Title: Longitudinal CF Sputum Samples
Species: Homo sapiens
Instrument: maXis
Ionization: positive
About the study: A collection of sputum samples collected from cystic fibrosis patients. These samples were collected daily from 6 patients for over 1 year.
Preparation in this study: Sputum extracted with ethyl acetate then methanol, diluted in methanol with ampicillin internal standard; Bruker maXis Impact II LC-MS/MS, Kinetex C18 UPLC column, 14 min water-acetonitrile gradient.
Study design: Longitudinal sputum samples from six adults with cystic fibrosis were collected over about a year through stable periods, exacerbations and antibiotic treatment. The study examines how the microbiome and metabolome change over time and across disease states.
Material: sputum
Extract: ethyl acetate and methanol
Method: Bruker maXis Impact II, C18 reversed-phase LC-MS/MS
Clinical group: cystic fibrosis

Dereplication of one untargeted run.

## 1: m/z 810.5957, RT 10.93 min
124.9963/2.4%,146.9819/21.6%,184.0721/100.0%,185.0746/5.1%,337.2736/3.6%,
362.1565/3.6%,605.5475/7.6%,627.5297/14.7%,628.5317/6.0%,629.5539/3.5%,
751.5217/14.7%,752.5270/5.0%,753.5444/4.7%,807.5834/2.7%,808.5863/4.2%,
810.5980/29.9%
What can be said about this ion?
Composition C44H86NNaO8P+; not identified further.
Peak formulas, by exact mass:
810.5980 C44H86NNaO8P+ precursor
751.5217 C41H77NaO8P+ (C3H9N lost)
627.5297 C39H72NaO4+
146.9819 C2H5NaO4P+

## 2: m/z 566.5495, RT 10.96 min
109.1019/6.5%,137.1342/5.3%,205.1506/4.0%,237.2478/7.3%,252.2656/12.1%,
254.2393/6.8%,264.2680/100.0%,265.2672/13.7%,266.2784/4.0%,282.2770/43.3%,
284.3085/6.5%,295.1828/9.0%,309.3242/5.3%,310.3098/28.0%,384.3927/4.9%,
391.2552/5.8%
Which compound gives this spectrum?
[M+H]+ of Cer 18:1;O2/18:0, C36H71NO3 (rule-based lipid annotation). Double-bond positions are not determined.
Peak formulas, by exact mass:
310.3098 C20H40NO+
264.2680 C18H34N+
109.1019 C8H13+

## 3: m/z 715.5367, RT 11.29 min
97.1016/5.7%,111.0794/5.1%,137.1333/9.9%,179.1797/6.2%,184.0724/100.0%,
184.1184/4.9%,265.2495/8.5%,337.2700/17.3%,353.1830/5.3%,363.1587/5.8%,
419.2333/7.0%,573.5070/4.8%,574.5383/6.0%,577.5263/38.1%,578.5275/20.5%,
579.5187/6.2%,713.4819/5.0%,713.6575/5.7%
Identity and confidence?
No confident match or formula.

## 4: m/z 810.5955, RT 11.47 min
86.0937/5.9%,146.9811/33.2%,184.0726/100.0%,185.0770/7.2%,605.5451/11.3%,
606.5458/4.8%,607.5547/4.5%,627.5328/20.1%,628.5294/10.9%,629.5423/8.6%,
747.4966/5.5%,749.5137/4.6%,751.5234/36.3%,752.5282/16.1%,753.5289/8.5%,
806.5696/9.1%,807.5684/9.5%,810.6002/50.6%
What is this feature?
Composition C44H86NNaO8P+; not identified further. Class: Glycerophospholipids.
Peak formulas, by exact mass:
810.6002 C44H86NNaO8P+ precursor
751.5234 C41H77NaO8P+ (C3H9N lost)
605.5451 C37H74NaO4+
146.9811 C2H5NaO4P+

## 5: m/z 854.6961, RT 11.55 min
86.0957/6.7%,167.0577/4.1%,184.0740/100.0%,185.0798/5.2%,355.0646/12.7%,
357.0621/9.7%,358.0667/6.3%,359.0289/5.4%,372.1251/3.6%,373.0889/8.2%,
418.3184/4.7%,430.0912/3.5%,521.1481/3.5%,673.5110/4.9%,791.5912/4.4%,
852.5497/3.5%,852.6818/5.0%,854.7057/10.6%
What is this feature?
[M+H]+ of PC O-42:3, C50H96NO7P (rule-based lipid annotation).
Peak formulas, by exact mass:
854.7057 C50H97NO7P+ precursor
86.0957 C5H12N+

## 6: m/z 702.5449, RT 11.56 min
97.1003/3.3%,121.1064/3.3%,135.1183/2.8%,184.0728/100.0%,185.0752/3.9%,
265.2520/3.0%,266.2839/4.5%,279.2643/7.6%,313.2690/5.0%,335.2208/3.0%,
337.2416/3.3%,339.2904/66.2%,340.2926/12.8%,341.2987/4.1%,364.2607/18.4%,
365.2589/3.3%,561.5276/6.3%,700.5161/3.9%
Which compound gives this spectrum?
Composition C39H77NO7P+; not identified further.
Peak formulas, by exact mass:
364.2607 C18H39NO4P+
339.2904 C24H37N+•
266.2839 C18H36N+

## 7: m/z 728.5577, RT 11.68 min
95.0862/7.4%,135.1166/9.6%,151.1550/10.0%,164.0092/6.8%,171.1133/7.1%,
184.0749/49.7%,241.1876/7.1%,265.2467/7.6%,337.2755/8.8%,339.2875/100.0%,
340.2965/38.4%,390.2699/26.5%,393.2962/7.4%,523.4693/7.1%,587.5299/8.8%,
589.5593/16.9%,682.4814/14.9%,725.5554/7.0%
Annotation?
Composition C41H79NO7P+; not identified further.
Peak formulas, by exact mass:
523.4693 C33H63O4+
339.2875 C21H39O3+
135.1166 C10H15+
95.0862 C7H11+

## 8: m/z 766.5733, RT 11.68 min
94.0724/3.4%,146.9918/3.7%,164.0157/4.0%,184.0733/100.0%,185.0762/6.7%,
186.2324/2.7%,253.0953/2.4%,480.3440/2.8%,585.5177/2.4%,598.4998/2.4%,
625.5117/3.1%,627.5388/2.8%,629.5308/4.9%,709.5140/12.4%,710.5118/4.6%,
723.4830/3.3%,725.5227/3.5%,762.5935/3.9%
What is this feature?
[M+H]+ of PC O-36:5, C44H80NO7P (rule-based lipid annotation).
Peak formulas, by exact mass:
710.5118 C40H73NO7P+ (C4H8 lost)
709.5140 C41H74O7P+ (C3H7N lost)

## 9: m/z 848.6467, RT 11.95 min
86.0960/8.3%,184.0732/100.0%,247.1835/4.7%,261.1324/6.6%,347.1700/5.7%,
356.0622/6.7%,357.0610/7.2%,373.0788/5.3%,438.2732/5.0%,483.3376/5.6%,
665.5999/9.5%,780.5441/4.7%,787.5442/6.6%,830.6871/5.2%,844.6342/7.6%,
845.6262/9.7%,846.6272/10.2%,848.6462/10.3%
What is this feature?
Lipid: PC O-42:6 (C50H90NO7P, [M+H]+).
Peak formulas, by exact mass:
848.6462 C50H91NO7P+ precursor
86.0960 C5H12N+

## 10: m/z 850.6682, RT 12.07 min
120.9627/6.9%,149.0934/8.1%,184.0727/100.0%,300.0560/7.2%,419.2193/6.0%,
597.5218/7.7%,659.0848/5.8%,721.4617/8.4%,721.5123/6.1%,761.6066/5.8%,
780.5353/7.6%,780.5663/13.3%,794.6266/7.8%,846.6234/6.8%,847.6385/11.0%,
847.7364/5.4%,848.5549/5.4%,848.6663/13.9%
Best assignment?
Lipid: PC O-42:5 (C50H92NO7P, [M+H]+).
Peak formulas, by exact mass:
721.5123 C42H74O7P+
597.5218 C40H69O3+

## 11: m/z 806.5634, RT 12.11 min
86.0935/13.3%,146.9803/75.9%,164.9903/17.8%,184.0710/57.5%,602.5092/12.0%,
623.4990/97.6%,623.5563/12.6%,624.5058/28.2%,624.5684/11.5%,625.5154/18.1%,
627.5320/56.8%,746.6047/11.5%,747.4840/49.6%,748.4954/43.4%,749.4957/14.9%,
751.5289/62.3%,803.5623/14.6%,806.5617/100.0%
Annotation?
Unknown.

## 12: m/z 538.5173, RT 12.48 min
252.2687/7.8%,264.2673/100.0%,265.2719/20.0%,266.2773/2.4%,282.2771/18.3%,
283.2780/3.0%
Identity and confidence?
ceramide; Cer 18:1;O2/16:0; C34H67NO3; [M+H]+.
Peak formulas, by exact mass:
264.2673 C18H34N+
252.2687 C17H34N+

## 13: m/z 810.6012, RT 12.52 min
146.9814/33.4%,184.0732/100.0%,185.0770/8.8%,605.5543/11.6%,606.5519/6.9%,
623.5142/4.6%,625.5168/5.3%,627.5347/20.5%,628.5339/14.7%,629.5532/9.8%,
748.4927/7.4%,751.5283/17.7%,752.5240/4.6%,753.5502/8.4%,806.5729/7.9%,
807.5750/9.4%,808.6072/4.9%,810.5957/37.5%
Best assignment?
Composition C44H86NNaO8P+; not identified further.
Peak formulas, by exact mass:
810.5957 C44H86NNaO8P+ precursor
627.5347 C41H71O4+
605.5543 C42H71NO+•
146.9814 C2H5NaO4P+

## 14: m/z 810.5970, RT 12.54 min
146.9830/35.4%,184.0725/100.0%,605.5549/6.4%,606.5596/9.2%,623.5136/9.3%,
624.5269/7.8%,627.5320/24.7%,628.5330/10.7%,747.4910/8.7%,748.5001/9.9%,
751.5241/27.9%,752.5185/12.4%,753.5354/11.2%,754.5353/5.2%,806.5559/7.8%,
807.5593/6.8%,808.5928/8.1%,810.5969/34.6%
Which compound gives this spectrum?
Composition C44H86NNaO8P+; not identified further.
Peak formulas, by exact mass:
754.5353 C40H78NNaO8P+ (C4H8 lost)
752.5185 C40H76NNaO8P+ (C4H10 lost)
751.5241 C41H77NaO8P+ (C3H9N lost)
146.9830 C4H4O4P+

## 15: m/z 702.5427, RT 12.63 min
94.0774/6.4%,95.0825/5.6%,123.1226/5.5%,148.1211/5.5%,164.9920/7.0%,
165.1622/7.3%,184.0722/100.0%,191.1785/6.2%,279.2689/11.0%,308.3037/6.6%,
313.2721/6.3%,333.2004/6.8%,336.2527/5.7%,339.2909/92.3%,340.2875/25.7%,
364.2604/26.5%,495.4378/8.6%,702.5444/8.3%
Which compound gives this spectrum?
Composition C39H77NO7P+; not identified further. Class: Glycerophospholipids.
Peak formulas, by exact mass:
702.5444 C39H77NO7P+ precursor
495.4378 C31H59O4+
364.2604 C18H39NO4P+
339.2909 C24H37N+•
336.2527 C20H34NO3+
313.2721 C19H37O3+
279.2689 C19H35O+
191.1785 C14H23+

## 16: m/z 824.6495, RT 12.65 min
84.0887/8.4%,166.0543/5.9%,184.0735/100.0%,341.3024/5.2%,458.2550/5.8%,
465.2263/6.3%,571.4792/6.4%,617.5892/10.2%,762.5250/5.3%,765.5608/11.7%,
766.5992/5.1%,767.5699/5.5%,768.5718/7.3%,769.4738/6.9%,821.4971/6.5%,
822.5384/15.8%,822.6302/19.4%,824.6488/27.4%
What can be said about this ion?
ether phosphatidylcholine; PC O-40:4; C48H90NO7P; [M+H]+.

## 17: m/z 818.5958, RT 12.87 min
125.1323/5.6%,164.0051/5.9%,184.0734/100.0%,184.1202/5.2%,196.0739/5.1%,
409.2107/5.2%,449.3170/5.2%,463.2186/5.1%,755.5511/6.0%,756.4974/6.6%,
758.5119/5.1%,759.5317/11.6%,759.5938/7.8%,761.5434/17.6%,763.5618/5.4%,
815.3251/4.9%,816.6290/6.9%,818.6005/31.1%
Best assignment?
Not annotated.

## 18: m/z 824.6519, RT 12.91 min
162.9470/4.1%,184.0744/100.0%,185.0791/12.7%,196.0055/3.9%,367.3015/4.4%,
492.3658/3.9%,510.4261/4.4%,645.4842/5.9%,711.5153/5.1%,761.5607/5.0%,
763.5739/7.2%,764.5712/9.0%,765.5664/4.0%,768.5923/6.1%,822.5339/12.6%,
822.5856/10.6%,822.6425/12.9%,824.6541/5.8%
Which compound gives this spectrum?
Lipid: PC O-40:4 (C48H90NO7P, [M+H]+).
Peak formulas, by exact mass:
824.6541 C48H91NO7P+ precursor
645.4842 C36H70O7P+
510.4261 C27H61NO5P+

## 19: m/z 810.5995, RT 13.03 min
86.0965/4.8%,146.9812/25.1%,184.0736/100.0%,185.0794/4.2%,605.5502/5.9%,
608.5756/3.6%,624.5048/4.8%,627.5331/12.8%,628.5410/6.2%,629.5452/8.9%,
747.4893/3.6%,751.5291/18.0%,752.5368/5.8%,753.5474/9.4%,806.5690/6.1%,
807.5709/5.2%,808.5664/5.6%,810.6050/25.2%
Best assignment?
Composition C44H86NNaO8P+; not identified further.
Peak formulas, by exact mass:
810.6050 C44H86NNaO8P+ precursor
629.5452 C39H74NaO4+
605.5502 C39H73O4+
146.9812 C2H5NaO4P+
86.0965 C5H12N+

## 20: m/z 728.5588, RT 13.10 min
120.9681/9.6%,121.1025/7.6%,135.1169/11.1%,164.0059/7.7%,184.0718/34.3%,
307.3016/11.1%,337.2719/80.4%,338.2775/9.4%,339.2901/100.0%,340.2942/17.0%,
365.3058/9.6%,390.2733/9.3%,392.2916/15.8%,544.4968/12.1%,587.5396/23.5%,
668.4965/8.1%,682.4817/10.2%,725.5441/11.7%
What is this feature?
Composition C41H79NO7P+; not identified further.
Peak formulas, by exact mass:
587.5396 C39H71O3+
392.2916 C20H43NO4P+
365.3058 C23H41O3+
339.2901 C21H39O3+
337.2719 C21H37O3+
135.1169 C10H15+
120.9681 C2H2O4P+

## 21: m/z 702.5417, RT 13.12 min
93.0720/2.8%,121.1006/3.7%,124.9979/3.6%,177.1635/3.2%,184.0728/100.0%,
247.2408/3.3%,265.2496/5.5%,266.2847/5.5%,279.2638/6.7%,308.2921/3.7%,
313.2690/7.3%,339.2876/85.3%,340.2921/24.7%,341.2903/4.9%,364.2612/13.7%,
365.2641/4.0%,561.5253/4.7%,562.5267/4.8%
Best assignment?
Composition C39H77NO7P+; not identified further.
Peak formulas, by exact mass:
561.5253 C37H69O3+
339.2876 C21H39O3+
266.2847 C18H36N+

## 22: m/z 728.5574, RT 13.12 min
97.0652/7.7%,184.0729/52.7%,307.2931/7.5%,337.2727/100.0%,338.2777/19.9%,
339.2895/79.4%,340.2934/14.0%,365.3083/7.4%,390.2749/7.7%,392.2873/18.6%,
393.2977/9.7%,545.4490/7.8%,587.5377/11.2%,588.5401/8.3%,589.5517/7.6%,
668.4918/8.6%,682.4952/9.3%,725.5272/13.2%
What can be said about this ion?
Composition C41H79NO7P+; not identified further.
Peak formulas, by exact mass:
589.5517 C39H73O3+
587.5377 C39H71O3+
393.2977 C24H41O4+
390.2749 C20H41NO4P+
339.2895 C21H39O3+
337.2727 C21H37O3+
97.0652 C6H9O+

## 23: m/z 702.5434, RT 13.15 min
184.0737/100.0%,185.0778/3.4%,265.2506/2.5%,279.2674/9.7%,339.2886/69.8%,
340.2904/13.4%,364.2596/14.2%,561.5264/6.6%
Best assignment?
Composition C39H77NO7P+; not identified further.
Peak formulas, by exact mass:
364.2596 C18H39NO4P+
339.2886 C21H39O3+
279.2674 C19H35O+

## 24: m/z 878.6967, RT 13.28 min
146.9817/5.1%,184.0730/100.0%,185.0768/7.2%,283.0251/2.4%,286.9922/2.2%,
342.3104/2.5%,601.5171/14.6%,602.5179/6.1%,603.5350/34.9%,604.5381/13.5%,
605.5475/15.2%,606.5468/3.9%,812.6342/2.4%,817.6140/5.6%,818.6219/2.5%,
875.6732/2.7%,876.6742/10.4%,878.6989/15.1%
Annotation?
Ion C52H97NO7P+, likely [M+H]+ of C52H96NO7P; structure open.
Peak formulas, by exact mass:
878.6989 C52H97NO7P+ precursor
605.5475 C39H73O4+
603.5350 C39H71O4+
601.5171 C39H69O4+

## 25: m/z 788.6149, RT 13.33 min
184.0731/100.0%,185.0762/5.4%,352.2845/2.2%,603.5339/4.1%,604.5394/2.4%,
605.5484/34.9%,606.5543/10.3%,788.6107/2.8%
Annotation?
Fragments are those of a phosphatidylcholine. Mass fits PC 36:1, C44H86NO8P, as [M+H]+.
Peak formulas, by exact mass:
788.6107 C44H87NO8P+ precursor
605.5484 C39H73O4+
603.5339 C39H71O4+
